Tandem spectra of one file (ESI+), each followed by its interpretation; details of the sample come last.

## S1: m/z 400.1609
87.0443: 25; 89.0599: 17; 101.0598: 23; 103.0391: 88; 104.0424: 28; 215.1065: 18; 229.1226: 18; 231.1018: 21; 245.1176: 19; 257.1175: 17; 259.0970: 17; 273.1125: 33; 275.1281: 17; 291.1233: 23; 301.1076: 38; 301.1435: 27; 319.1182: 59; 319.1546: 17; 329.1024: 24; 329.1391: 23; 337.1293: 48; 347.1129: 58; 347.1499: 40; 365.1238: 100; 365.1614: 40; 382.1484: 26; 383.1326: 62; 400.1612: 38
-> C18H26NO9+; most likely C18H22O9 as [M+NH4]+. No structure assigned. Confidence 0.97. Retention time: 3.8 min.
Peaks: 87.0443 C4H7O2+; 89.0599 C4H9O2+; 101.0598 C5H9O2+; 103.0391 C4H7O3+; 215.1065 C14H15O2+; 229.1226 C15H17O2+; 231.1018 C14H15O3+; 245.1176 C15H17O3+; 257.1175 C16H17O3+; 259.0970 C15H15O4+; 273.1125 C16H17O4+; 275.1281 C16H19O4+; 291.1233 C16H19O5+; 301.1076 C17H17O5+ loss of CH9NO4; 319.1182 C17H19O6+ loss of CH7NO3; 329.1024 C18H17O6+ loss of H9NO3; 337.1293 C17H21O7+ loss of CH5NO2; 347.1129 C18H19O7+ loss of 2 H2O + NH3; 365.1238 C18H21O8+ loss of H2O + NH3; 400.1612 C18H26NO9+ (precursor)

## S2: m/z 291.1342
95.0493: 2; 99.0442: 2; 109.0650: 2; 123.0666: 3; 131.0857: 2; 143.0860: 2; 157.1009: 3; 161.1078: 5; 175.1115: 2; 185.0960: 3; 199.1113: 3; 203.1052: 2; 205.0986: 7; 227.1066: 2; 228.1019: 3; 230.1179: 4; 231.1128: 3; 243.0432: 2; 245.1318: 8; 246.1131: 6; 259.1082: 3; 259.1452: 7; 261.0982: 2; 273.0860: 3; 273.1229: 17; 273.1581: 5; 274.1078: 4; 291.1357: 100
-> Composition C15H19N2O4+; not identified further. Confidence 0.99. Retention time: 3.8 min.
Peaks: 95.0493 C6H7O+; 99.0442 C5H7O2+; 109.0650 C7H9O+; 131.0857 C10H11+; 143.0860 C11H11+; 157.1009 C12H13+; 161.1078 C10H13N2+; 175.1115 C12H15O+; 185.0960 C13H13O+; 199.1113 C14H15O+ loss of CH4N2O3; 228.1019 C14H14NO2+ loss of CH5NO2; 230.1179 C14H16NO2+ loss of CH3NO2; 231.1128 C13H15N2O2+ loss of C2H4O2; 246.1131 C14H16NO3+ loss of CH3NO; 259.1082 C14H15N2O3+ loss of CH4O; 273.1229 C15H17N2O3+ loss of H2O; 274.1078 C15H16NO4+ loss of NH3; 291.1357 C15H19N2O4+ (precursor)

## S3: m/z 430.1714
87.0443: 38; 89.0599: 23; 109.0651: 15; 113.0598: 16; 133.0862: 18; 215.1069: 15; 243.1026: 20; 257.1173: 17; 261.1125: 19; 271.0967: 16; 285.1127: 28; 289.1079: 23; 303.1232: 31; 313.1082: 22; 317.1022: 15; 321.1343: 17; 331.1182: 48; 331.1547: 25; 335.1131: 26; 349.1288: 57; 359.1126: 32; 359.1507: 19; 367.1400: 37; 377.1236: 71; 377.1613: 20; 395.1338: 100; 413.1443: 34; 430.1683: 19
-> C19H28NO10+; most likely C19H24O10 as [M+NH4]+. No structure assigned. Confidence 0.95. Retention time: 3.8 min.
Peaks: 87.0443 C4H7O2+; 89.0599 C4H9O2+; 109.0651 C7H9O+; 113.0598 C6H9O2+; 133.0862 C6H13O3+; 215.1069 C14H15O2+; 257.1173 C16H17O3+; 261.1125 C15H17O4+; 271.0967 C16H15O4+; 285.1127 C17H17O4+; 289.1079 C16H17O5+; 303.1232 C17H19O5+; 313.1082 C18H17O5+; 317.1022 C17H17O6+; 321.1343 C17H21O6+; 331.1182 C18H19O6+ loss of CH9NO4; 335.1131 C17H19O7+ loss of C2H9NO3; 349.1288 C18H21O7+ loss of CH7NO3; 359.1126 C19H19O7+ loss of H9NO3; 367.1400 C18H23O8+ loss of CH5NO2; 377.1236 C19H21O8+ loss of 2 H2O + NH3; 395.1338 C19H23O9+ loss of H2O + NH3; 413.1443 C19H25O10+ loss of NH3; 430.1683 C19H28NO10+ (precursor)

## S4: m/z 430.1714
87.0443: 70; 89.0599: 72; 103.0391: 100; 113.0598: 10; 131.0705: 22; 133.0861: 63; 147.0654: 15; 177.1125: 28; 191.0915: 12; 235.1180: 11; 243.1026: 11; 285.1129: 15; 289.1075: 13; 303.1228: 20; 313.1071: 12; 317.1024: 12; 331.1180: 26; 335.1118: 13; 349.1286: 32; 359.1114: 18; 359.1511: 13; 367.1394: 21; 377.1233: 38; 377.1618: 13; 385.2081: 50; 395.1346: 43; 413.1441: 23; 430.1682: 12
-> C19H28NO10+; most likely C19H24O10 as [M+NH4]+. No structure assigned. Confidence 0.98. Retention time: 3.7 min.
Peaks: 87.0443 C4H7O2+; 89.0599 C4H9O2+; 103.0391 C4H7O3+; 113.0598 C6H9O2+; 131.0705 C6H11O3+; 133.0861 C6H13O3+; 147.0654 C6H11O4+; 177.1125 C8H17O4+; 191.0915 C8H15O5+; 235.1180 C10H19O6+; 285.1129 C17H17O4+; 289.1075 C16H17O5+; 303.1228 C17H19O5+; 313.1071 C18H17O5+; 317.1024 C17H17O6+; 331.1180 C18H19O6+ loss of CH9NO4; 349.1286 C18H21O7+ loss of CH7NO3; 367.1394 C18H23O8+ loss of CH5NO2; 377.1233 C19H21O8+ loss of 2 H2O + NH3; 395.1346 C19H23O9+ loss of H2O + NH3; 413.1441 C19H25O10+ loss of NH3; 430.1682 C19H28NO10+ (precursor)

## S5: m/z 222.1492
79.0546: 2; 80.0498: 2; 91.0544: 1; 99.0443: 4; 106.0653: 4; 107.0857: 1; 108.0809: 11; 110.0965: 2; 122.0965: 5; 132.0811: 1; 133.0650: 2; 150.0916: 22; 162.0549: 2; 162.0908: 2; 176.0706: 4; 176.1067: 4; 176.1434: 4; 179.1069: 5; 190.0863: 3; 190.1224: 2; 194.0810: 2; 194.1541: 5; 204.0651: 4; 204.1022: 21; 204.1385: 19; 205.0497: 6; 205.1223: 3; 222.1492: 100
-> Composition C13H20NO2+; not identified further. Confidence 1.00. Retention time: 3.7 min.
Peaks: 79.0546 C6H7+; 80.0498 C5H6N+; 91.0544 C7H7+; 99.0443 C5H7O2+; 106.0653 C7H8N+; 107.0857 C8H11+; 108.0809 C7H10N+; 110.0965 C7H12N+; 122.0965 C8H12N+; 132.0811 C9H10N+ loss of C4H10O2; 133.0650 C9H9O+ loss of C4H11NO; 150.0916 C9H12NO+ loss of C4H8O; 162.0908 C10H12NO+ loss of C3H8O; 176.1067 C11H14NO+ loss of C2H6O; 176.1434 C12H18N+ loss of CH2O2; 179.1069 C11H15O2+ loss of C2H5N; 190.1224 C12H16NO+ loss of CH4O; 194.1541 C12H20NO+ loss of CO; 204.1385 C13H18NO+ loss of H2O; 205.1223 C13H17O2+ loss of NH3; 222.1492 C13H20NO2+ (precursor)

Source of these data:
Source given for the study: environmental samples
Instrument: Q Exactive
Study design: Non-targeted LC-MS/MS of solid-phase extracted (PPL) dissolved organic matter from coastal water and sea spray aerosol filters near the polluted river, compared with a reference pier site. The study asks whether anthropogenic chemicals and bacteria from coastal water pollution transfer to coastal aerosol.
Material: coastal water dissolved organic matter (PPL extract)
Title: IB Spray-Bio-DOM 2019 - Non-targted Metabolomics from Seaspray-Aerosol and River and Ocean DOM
